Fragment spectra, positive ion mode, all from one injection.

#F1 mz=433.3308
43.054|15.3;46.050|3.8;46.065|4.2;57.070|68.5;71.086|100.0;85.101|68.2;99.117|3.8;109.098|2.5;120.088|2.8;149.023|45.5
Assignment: Composition C27H45O4+; not identified further. Class: Benzene and substituted derivatives. Observed at 6129 s.
Peaks:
  149.023 C8H5O3+
  85.101 C6H13+
  71.086 C5H11+
  57.070 C4H9+
  43.054 C3H7+

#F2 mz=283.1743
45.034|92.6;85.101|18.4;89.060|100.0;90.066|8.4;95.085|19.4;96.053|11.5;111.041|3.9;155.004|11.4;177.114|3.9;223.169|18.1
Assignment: Ion C12H27O7+, likely [M+H]+ of C12H26O7; structure open. Observed at 2292 s.
Peaks:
  95.085 C7H11+
  89.060 C4H9O2+
  85.101 C6H13+
  45.034 C2H5O+
Structure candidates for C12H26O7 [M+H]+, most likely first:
  Hexaethylene glycol, OCCOCCOCCOCCOCCOCCO: 33%
  something else: 67%

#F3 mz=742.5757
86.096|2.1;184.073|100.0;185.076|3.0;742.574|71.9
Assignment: Ion C42H81NO7P+, likely [M+H]+ of C42H80NO7P; structure open. Class: Glycerophospholipids. Observed at 184 s.
Peaks:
  742.574 precursor
  184.073 C5H15NO4P+

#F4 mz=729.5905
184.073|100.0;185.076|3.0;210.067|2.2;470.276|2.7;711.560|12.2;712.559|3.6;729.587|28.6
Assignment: Fragments are those of a sphingomyelin. Mass fits SM 36:2;O2, C41H81N2O6P, as [M+H]+. Sum composition; the individual chains are not resolved. Observed at 583 s.
Peaks:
  729.587 precursor
  184.073 C5H15NO4P+

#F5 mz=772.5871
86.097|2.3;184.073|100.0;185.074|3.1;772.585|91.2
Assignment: Composition C43H83NO8P+; not identified further. Class: Glycerophospholipids. Observed at 199 s.
Peaks:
  772.585 precursor
  184.073 C5H15NO4P+

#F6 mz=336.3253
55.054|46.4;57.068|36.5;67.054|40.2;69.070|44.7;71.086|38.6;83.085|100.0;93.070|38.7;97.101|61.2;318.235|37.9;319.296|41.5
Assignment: Composition C22H42NO+; not identified further. Observed at 6397 s.
Peaks:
  97.101 C7H13+
  93.070 C7H9+
  83.085 C6H11+
  71.086 C5H11+
  69.070 C5H9+
  67.054 C5H7+
  55.054 C4H7+

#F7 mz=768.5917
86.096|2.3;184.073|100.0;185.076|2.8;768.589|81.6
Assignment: Lipid PC O-36:4 (C44H82NO7P, [M+H]+); chains and positions are not fixed. Observed at 175 s.
Peaks:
  768.589 precursor
  184.073 C5H15NO4P+

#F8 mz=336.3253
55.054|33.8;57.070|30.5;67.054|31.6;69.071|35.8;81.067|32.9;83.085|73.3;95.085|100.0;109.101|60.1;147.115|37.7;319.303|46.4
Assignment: Composition C22H42NO+; not identified further. Observed at 6328 s.
Peaks:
  109.101 C8H13+
  95.085 C7H11+
  83.085 C6H11+
  69.071 C5H9+
  67.054 C5H7+
  57.070 C4H9+
  55.054 C4H7+

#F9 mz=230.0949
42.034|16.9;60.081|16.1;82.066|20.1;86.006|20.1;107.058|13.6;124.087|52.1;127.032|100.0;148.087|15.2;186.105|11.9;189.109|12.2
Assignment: Composition C9H16N3O2S+; not identified further. Class: Carboxylic acids and derivatives. Observed at 1587 s.
Peaks:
  186.105 C8H16N3S+ (CO2 lost)
  148.087 C8H10N3+ (CH6O2S lost)
  127.032 C5H7N2S+
  124.087 C6H10N3+
  86.006 C3H4NS+
  60.081 C3H10N+
  42.034 C2H4N+

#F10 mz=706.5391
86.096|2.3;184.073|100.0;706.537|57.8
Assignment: Lipid PC 30:0 (C38H76NO8P, [M+H]+); chains and positions are not fixed. Observed at 226 s.
Peaks:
  706.537 precursor
  184.073 C5H15NO4P+

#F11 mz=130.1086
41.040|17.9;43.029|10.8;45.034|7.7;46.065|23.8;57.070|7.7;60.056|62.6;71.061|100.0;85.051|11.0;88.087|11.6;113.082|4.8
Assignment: Ion C4H12N5+, likely [M+H]+ of C4H11N5; structure open. Class: Organonitrogen compounds. Observed at 377 s.
Peaks:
  113.082 C4H9N4+ (NH3 lost)
  88.087 C3H10N3+ (CH2N2 lost)
  71.061 C3H7N2+ (CH5N3 lost)
  46.065 C2H8N+ (C2H4N4 lost)

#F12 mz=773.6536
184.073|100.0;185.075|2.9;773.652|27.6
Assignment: Lipid SM 39:1;O2 (C44H89N2O6P, [M+H]+); chains and positions are not fixed. Observed at 527 s.
Peaks:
  773.652 precursor
  184.073 C5H15NO4P+

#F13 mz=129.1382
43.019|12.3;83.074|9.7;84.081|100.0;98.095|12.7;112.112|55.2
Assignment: Composition C7H17N2+; not identified further. Possibly formed in the source. Observed at 1140 s.
Peaks:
  112.112 C7H14N+ (NH3 lost)
  84.081 C5H10N+ (C2H7N lost)

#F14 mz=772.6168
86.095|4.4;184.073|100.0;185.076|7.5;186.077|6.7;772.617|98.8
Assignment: [M+H]+ of PC O-36:2, C44H86NO7P (rule-based lipid annotation). Sum composition; the individual chains are not resolved. Observed at 182 s.
Peaks:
  772.617 precursor
  184.073 C5H15NO4P+

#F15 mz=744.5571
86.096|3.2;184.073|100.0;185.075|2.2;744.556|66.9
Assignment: Composition C41H79NO8P+; not identified further. Class: Glycerophospholipids. Observed at 211 s.
Peaks:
  744.556 precursor
  184.073 C5H15NO4P+

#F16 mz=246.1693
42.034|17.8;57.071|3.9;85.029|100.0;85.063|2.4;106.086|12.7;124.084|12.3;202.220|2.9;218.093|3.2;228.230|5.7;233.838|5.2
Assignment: Composition C12H24NO4+; not identified further. Observed at 422 s.
Peaks:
  106.086 C4H12NO2+
  85.029 C4H5O2+
  42.034 C2H4N+

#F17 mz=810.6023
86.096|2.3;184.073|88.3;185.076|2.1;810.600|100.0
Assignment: Ion C46H85NO8P+, likely [M+H]+ of C46H84NO8P; structure open. Class: Glycerophospholipids. Observed at 166 s.
Peaks:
  810.600 precursor
  184.073 C5H15NO4P+

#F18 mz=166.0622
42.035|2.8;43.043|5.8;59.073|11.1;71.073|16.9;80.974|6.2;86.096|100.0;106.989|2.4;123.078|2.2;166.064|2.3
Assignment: Composition C5H13NO3P+; not identified further. Another ion of the same compound would help confirm this. Observed at 2107 s.
Peaks:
  166.064 precursor
  86.096 C5H12N+ (HPO3 lost)
  80.974 H2O3P+ (C5H11N lost)

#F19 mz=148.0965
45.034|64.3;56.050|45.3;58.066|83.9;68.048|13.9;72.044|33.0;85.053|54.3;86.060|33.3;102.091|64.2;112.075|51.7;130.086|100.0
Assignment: Composition C6H14NO3+; not identified further. Observed at 265 s.
Peaks:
  130.086 C6H12NO2+ (H2O lost)
  112.075 C6H10NO+ (2 H2O lost)
  102.091 C5H12NO+ (CH2O2 lost)
  86.060 C4H8NO+ (C2H6O2 lost)
  72.044 C3H6NO+ (C3H8O2 lost)
  58.066 C3H8N+ (C3H6O3 lost)
  56.050 C3H6N+ (C3H8O3 lost)
  45.034 C2H5O+

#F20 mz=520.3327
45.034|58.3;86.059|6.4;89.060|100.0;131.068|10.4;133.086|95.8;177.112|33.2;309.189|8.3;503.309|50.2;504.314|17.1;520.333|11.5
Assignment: Composition C22H50NO12+; not identified further. Class: Organooxygen compounds. Observed at 93 s.
Peaks:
  520.333 precursor
  177.112 C8H17O4+
  133.086 C6H13O3+
  89.060 C4H9O2+
  45.034 C2H5O+

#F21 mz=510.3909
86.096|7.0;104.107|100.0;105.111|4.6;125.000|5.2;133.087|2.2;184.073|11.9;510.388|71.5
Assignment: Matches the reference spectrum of LPC O-18:0: C26H56NO6P, ion [M+H]+. Compound class: ether lysophosphatidylcholine. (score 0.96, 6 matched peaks). Observed at 699 s.
Peaks:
  510.388 precursor
  184.073 C5H15NO4P+
  125.000 C2H6O4P+
  104.107 C5H14NO+
  86.096 C5H12N+

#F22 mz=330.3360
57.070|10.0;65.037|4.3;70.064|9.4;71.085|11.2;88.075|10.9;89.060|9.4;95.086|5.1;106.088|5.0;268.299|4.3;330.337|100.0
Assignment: Composition C20H44NO2+; not identified further. Observed at 6773 s.
Peaks:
  330.337 precursor
  268.299 C18H38N+ (C2H6O2 lost)
  95.086 C7H11+
  88.075 C4H10NO+
  71.085 C5H11+
  70.064 C4H8N+
  57.070 C4H9+
Structure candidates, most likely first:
  2-[hexadecyl(2-hydroxyethyl)amino]ethanol, CCCCCCCCCCCCCCCCN(CCO)CCO as [M+H]+: 14%
  eicosanoate, CCCCCCCCCCCCCCCCCCCC(=O)O as [M+NH4]+: 5%
  something else: 81%

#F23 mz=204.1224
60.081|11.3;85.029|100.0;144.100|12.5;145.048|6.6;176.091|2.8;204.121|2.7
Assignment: Composition C9H18NO4+; not identified further. Class: Carboxylic acids and derivatives. Observed at 939 s.
Peaks:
  204.121 precursor
  85.029 C4H5O2+
  60.081 C3H10N+

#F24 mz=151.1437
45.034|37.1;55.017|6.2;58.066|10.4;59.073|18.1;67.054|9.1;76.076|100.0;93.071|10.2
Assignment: Composition C6H19N2O2+; not identified further. Class: Organonitrogen compounds. Observed at 370 s.
Peaks:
  76.076 C3H10NO+ (C3H9NO lost)
  67.054 C5H7+ (CH12N2O2 lost)
  55.017 C3H3O+ (C3H16N2O lost)
  45.034 C2H5O+

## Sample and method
Organism or sample type: Homo sapiens
MS platform: 6545 Q-TOF LC/MS
Run details: dose: 2 uL injection
Dataset: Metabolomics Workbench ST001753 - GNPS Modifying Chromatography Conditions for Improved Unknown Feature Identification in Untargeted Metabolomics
